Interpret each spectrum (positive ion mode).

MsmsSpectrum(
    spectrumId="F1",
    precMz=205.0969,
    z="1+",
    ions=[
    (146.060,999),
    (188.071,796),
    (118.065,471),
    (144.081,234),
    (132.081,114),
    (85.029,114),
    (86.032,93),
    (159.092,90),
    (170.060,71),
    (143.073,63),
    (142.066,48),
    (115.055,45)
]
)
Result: Fragment formulas: 188.071 C11H10NO2+, 146.060 C9H8NO+, 118.065 C8H8N+. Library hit: Tryptophan; C11H12N2O2; [M+H]+; NC(Cc1c[nH]c2ccccc12)C(=O)O. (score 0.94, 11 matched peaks). Observed at 359 s. Collision energy 50.

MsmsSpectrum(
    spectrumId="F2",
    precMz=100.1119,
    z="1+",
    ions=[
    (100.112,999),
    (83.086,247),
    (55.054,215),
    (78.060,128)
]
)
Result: The ion is C6H14N+. Observed at 353 s. Collision energy 50.

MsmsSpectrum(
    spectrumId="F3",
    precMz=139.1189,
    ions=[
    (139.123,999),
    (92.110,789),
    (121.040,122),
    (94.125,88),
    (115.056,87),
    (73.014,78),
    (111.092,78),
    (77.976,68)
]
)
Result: No confident match or formula. Observed at 360 s. Collision energy 50.

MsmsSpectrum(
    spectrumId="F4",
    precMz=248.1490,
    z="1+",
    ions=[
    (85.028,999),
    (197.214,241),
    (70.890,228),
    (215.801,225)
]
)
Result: The ion is C11H22NO5+. Observed at 360 s. Collision energy 50.

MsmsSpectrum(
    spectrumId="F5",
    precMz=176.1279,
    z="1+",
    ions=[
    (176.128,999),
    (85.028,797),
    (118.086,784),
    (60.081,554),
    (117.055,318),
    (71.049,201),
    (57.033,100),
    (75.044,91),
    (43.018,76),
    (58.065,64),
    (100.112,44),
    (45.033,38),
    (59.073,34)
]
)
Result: The ion is C8H18NO3+. Observed at 359 s. Collision energy 50.

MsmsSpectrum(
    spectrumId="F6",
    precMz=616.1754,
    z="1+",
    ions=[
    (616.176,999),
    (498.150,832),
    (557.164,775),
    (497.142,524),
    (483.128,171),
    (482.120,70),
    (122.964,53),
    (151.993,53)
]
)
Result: Unassigned. Observed at 360 s. Collision energy 50.

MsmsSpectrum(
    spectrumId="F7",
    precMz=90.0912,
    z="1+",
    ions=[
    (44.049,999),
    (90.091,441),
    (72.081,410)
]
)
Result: Fragment formulas: 72.081 C4H10N+, 44.049 C2H6N+. C4H12NO+; most likely C4H11NO as [M+H]+. No structure assigned. Likely class: Organonitrogen compounds. Observed at 357 s. Collision energy 50.
Possible structures for C4H11NO [M+H]+ (probability): 2-(ethylamino)ethanol, CCNCCO: 0.27 | Dimethylethanolamine, CN(C)CCO: 0.25 | 3-(methylamino)propan-1-ol, CNCCCO: 0.05 | none of these: 0.43

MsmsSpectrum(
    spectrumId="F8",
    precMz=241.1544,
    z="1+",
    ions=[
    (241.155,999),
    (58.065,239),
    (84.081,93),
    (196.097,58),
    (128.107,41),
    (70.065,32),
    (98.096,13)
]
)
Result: Fragments: 196.097 C10H14NO3+, 128.107 C7H14NO+, 84.081 C5H10N+, 58.065 C3H8N+. The ion is C12H21N2O3+. Likely class: Carboxylic acids and derivatives. Observed at 358 s. Collision energy 50.
Possible structures (probability): N,N-dimethyl-prolyl-proline, C[N+]1(C)CCCC1C(=O)N1CCCC1C(=O)O as [M]+: 0.30 | CN(C)CCC=CC(=O)N1CCCC1C(=O)O as [M+H]+ (in silico): 0.03 | none of these: 0.67

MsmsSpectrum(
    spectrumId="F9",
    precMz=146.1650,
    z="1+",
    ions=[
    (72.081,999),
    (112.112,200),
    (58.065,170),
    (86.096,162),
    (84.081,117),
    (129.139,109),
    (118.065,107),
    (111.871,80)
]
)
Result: The precursor loses H3N (ammonia) to 129.139. C7H19N3, seen as [M+H]+. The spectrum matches spermidine, NCCCCNCCCN (MSI level 2). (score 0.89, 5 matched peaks). Observed at 353 s. Collision energy 50.

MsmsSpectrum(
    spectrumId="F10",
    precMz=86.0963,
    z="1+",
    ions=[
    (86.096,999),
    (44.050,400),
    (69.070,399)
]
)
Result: Assigned ions: 69.070 C5H9+, 44.050 C2H6N+. The ion is C5H12N+. May be an in-source fragment. Observed at 356 s. Collision energy 50.

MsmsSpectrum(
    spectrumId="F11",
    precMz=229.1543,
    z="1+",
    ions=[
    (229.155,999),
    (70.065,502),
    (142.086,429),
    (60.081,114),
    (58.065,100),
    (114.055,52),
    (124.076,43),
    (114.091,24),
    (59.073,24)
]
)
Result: Fragments: 142.086 C7H12NO2+, 124.076 C7H10NO+, 114.055 C5H8NO2+, 70.065 C4H8N+, 60.081 C3H10N+, 58.065 C3H8N+. The ion is C11H21N2O3+. Observed at 359 s. Collision energy 50.

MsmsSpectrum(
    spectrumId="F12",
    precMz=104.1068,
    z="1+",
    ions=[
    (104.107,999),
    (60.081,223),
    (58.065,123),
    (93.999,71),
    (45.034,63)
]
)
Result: Peaks explained: 60.081 C3H10N+, 58.065 C3H8N+, 45.034 C2H5O+. The ion is C5H14NO+. Likely class: Organonitrogen compounds. Observed at 355 s. Collision energy 50.

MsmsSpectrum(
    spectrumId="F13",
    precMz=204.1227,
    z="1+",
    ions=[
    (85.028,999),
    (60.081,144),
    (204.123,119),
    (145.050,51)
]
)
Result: Assigned ions: 85.028 C4H5O2+, 60.081 C3H10N+. The ion is C9H18NO4+. Observed at 354 s. Collision energy 50.

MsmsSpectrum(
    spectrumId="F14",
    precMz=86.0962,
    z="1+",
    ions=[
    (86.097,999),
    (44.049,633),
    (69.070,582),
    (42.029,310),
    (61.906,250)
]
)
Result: Main product ions: 69.070 C5H9+, 44.049 C2H6N+. The ion is C5H12N+. May be an in-source fragment. Observed at 361 s. Collision energy 50.

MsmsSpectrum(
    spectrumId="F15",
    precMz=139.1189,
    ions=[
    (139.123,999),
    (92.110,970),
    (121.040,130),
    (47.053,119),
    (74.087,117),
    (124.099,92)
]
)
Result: Unassigned. Observed at 355 s. Collision energy 50.

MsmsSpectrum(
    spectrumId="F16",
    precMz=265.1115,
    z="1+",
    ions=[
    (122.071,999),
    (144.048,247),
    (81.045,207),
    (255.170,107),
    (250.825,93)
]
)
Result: Fragments: 144.048 C6H10NOS+, 122.071 C6H8N3+, 81.045 C4H5N2+. The ion is C12H17N4OS+. Observed at 356 s. Collision energy 50.

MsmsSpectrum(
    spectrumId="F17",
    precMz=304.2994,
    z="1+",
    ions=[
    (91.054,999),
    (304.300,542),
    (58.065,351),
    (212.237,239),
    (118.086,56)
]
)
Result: Main product ions: 212.237 C14H30N+, 91.054 C7H7+, 58.065 C3H8N+. The ion is C21H38N+. Observed at 356 s. Collision energy 50.

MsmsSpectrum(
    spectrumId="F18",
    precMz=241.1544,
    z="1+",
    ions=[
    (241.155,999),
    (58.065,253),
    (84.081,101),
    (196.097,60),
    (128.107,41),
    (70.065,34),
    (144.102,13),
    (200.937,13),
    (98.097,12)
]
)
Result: Main product ions: 84.081 C5H10N+, 58.065 C3H8N+. The ion is C12H21N2O3+. Likely class: Carboxylic acids and derivatives. Observed at 354 s. Collision energy 50.
Possible structures (probability): N,N-dimethyl-prolyl-proline, C[N+]1(C)CCCC1C(=O)N1CCCC1C(=O)O as [M]+: 0.30 | CN(C)CCC=CC(=O)N1CCCC1C(=O)O as [M+H]+ (in silico): 0.03 | none of these: 0.67

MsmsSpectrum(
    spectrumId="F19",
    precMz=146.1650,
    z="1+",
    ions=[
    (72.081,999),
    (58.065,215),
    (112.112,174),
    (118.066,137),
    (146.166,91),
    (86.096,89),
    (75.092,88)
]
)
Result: Fragment formulas: 86.096 C5H12N+, 75.092 C3H11N2+, 72.081 C4H10N+, 58.065 C3H8N+. [M+H]+ of C7H19N3: spermidine, NCCCCNCCCN. Observed at 358 s. Collision energy 50.
Possible structures for C7H19N3 [M+H]+ (probability): spermidine, NCCCCNCCCN: 0.96 | none of these: 0.04

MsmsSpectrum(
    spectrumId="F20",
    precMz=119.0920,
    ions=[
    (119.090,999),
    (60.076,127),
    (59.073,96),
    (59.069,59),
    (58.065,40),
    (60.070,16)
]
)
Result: Unassigned. Observed at 354 s. Collision energy 50.

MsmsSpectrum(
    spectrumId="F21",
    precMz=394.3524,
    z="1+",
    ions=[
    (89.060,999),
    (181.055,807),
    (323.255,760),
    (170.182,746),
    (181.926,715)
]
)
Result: No annotation. Observed at 353 s. Collision energy 50.

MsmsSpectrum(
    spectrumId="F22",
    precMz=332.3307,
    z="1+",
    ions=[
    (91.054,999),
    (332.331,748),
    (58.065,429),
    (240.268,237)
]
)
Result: Main product ions: 240.268 C16H34N+, 91.054 C7H7+, 58.065 C3H8N+. Benzyl-dimethyl-tetradecylammonium, CCCCCCCCCCCCCC[N+](C)(C)Cc1ccccc1 or a close isomer (C23H42N, [M]+). Observed at 354 s. Collision energy 50.
Possible structures for C23H42N [M]+ (probability): Benzyl-dimethyl-tetradecylammonium, CCCCCCCCCCCCCC[N+](C)(C)Cc1ccccc1: 0.97 | none of these: 0.03

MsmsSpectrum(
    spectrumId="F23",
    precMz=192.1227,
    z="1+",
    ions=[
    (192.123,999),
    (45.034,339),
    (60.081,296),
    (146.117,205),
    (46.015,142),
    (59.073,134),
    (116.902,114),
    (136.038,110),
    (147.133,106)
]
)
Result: Peaks explained: 146.117 C7H16NO2+, 60.081 C3H10N+, 45.034 C2H5O+. The ion is C8H18NO4+. Observed at 356 s. Collision energy 50.

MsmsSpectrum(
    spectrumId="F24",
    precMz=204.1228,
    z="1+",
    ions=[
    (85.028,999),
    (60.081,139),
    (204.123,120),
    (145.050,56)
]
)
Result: Losses: C3H9N (trimethylamine) to 145.050. Marker ions: 85.028 acylcarnitine marker, 60.081 protonated trimethylamine. C9H17NO4, seen as [M+H]+. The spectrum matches Acetylcarnitine, CC(=O)OC(CC(=O)[O-])C[N+](C)(C)C (MSI level 2). Observed at 359 s. Collision energy 50.

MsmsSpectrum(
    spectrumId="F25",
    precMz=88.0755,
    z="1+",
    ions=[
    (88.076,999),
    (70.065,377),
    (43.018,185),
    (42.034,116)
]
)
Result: Assigned ions: 70.065 C4H8N+, 43.018 C2H3O+, 42.034 C2H4N+. C4H10NO+; most likely C4H9NO as [M+H]+. No structure assigned. Observed at 361 s. Collision energy 50.
Possible structures for C4H9NO [M+H]+ (probability): Dimethylacetamide, CC(=O)N(C)C: 0.19 | N-ethylacetamide, CCNC(C)=O: 0.06 | 2-(1-Aziridinyl)ethanol, OCCN1CC1: 0.04 | none of these: 0.71

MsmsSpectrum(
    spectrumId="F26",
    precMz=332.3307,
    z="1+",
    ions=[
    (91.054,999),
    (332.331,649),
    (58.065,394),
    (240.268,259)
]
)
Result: Peaks explained: 240.268 C16H34N+, 91.054 C7H7+, 58.065 C3H8N+. Benzyl-dimethyl-tetradecylammonium, CCCCCCCCCCCCCC[N+](C)(C)Cc1ccccc1 or a close isomer (C23H42N, [M]+). Likely class: Benzene and substituted derivatives. Observed at 358 s. Collision energy 50.
Possible structures for C23H42N [M]+ (probability): Benzyl-dimethyl-tetradecylammonium, CCCCCCCCCCCCCC[N+](C)(C)Cc1ccccc1: 0.97 | none of these: 0.03

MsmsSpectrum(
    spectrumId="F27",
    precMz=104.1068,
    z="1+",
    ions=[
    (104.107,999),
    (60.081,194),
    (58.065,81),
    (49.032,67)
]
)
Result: Peaks explained: 60.081 C3H10N+, 58.065 C3H8N+. The ion is C5H14NO+. Observed at 360 s. Collision energy 50.

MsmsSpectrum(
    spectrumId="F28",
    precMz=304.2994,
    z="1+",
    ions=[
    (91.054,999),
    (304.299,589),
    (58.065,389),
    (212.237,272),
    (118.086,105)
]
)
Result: Main product ions: 91.054 C7H7+, 58.065 C3H8N+. Benzododecinium, CCCCCCCCCCCC[N+](C)(C)Cc1ccccc1 or a close isomer (C21H38N, [M]+). Observed at 360 s. Collision energy 50.
Possible structures for C21H38N [M]+ (probability): Benzododecinium, CCCCCCCCCCCC[N+](C)(C)Cc1ccccc1: 0.97 | none of these: 0.03

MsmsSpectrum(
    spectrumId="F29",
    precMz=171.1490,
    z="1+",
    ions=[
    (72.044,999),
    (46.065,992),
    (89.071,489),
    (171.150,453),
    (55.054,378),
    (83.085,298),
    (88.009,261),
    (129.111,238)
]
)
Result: Peaks explained: 89.071 C3H9N2O+, 83.085 C6H11+, 72.044 C3H6NO+, 55.054 C4H7+, 46.065 C2H8N+. [M+H]+ of C9H18N2O: 3-Cyclohexyl-1,1-dimethylurea, CN(C)C(=O)NC1CCCCC1. Observed at 354 s. Collision energy 50.
Possible structures for C9H18N2O [M+H]+ (probability): 3-Cyclohexyl-1,1-dimethylurea, CN(C)C(=O)NC1CCCCC1: 0.92 | none of these: 0.08

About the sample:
Species: Homo sapiens (uninfected)
Instrument: Thermo Orbitrap Exploris 240
Sample: material: red blood cells; time: 8 h; health: uninfected; treatment: vehicle (DMSO); chromatography: HILIC; Atlantis Premier BEH Z-HILIC (100 x 2.1mm, 1.7um)
Project: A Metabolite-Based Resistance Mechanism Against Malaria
